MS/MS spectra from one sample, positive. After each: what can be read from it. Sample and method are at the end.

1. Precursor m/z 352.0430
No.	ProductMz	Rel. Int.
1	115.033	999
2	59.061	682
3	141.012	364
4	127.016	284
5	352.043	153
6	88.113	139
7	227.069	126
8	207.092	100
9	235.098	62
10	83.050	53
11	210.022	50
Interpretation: Fragment formulas: 141.012 C5H5N2OS+, 115.033 C4H7N2S+, 83.050 C5H7O+, 59.061 C2H7N2+. Best structure, with high confidence: Meloxicam, Cc1cnc(NC(=O)C2=C(O)c3ccccc3S(=O)(=O)N2C)s1 (C14H13N3O4S2, [M+H]+). Class: Benzothiazines. Retention 109 s.
Possible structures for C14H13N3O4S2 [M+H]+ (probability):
- 100% Meloxicam, Cc1cnc(NC(=O)C2=C(O)c3ccccc3S(=O)(=O)N2C)s1
- 0% something else

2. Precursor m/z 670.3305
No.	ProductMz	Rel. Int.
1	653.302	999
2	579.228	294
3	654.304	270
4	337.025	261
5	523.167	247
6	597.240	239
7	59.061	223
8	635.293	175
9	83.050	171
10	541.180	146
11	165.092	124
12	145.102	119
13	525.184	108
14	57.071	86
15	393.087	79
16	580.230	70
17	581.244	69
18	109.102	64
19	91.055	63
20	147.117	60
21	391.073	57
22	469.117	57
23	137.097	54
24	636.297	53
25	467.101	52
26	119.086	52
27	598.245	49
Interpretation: Peaks explained: 653.302 C35H38FN8O4+, 597.240 C31H30FN8O4+. Precursor ion composition C35H41FN9O4+; no structure assigned. Retention 167 s.

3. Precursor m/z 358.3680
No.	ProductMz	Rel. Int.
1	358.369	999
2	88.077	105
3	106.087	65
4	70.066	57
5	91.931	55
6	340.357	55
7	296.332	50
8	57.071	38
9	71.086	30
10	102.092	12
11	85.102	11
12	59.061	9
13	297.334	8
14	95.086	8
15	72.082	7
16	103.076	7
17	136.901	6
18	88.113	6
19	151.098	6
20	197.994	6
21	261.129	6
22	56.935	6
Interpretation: Fragments: 340.357 C22H46NO+, 296.332 C20H42N+, 106.087 C4H12NO2+, 88.077 C4H10NO+, 70.066 C4H8N+, 57.071 C4H9+. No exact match. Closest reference: Lauryldiethanolamine, CCCCCCCCCCCCN(CCO)CCO ([M+H]+ 274.2741), shifted by +84.0939 (+C6H12). That gives C22H47NO2 ([M+H]+). The scaffold is a hypothesis. Retention 299 s.

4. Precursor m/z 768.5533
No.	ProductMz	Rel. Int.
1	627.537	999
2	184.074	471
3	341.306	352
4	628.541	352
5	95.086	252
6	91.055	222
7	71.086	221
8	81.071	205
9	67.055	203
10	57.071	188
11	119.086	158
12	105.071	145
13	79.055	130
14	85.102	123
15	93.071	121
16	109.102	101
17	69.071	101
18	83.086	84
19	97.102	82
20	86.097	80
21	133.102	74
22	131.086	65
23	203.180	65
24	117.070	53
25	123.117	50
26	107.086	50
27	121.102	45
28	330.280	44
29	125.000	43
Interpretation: Main product ions: 627.537 C41H71O4+, 341.306 C21H41O3+, 95.086 C7H11+, 91.055 C7H7+, 81.071 C6H9+, 71.086 C5H11+. Ion formula C43H79NO8P+; adduct and structure open. Class: Glycerophospholipids. Retention 782 s.

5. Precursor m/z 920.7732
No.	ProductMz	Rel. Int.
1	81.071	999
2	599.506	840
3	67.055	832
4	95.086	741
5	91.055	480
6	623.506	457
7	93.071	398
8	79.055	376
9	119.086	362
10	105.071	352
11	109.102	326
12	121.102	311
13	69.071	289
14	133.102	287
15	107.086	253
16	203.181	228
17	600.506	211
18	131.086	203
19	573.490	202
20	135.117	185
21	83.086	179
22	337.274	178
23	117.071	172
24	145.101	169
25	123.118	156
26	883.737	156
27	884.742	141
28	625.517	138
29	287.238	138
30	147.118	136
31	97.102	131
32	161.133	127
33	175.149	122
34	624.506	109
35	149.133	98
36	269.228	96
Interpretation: Assigned ions: 599.506 C39H67O4+, 81.071 C6H9+, 67.055 C5H7+. Ion formula C59H102NO6+; adduct and structure open. Class: Glycerolipids. Retention 946 s.

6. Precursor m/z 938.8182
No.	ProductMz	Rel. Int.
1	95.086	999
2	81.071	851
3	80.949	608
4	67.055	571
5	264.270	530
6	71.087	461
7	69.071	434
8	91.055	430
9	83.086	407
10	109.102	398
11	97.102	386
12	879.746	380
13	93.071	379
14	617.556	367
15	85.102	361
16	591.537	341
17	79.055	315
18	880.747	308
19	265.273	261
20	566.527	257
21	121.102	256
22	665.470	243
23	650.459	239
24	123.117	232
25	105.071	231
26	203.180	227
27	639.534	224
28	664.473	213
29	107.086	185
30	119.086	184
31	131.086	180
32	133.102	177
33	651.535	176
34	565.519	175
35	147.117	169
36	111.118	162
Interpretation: Main product ions: 264.270 C18H34N+, 95.086 C7H11+, 81.071 C6H9+, 67.055 C5H7+. Ion formula C60H108NO6+; adduct and structure open. Class: Glycerolipids. Retention 995 s.

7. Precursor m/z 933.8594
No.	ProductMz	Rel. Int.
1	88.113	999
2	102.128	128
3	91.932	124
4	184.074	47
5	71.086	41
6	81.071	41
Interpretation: Ion formula C58H113N2O6+; adduct and structure open. This ion alone may not settle the call. Retention 1034 s.

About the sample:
Organism: Homo sapiens
Acquired on: Q-Exactive
Preparation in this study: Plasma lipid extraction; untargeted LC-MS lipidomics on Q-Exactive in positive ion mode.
Material: plasma
Method: positive mode LC-MS, Q-Exactive
Clinical group: early-stage lung cancer
Title: Systematic analyses of early-stage lung cancer by scRNA-seq and lipidomic reveals aberrant lipid metabolism as detection biomarkers
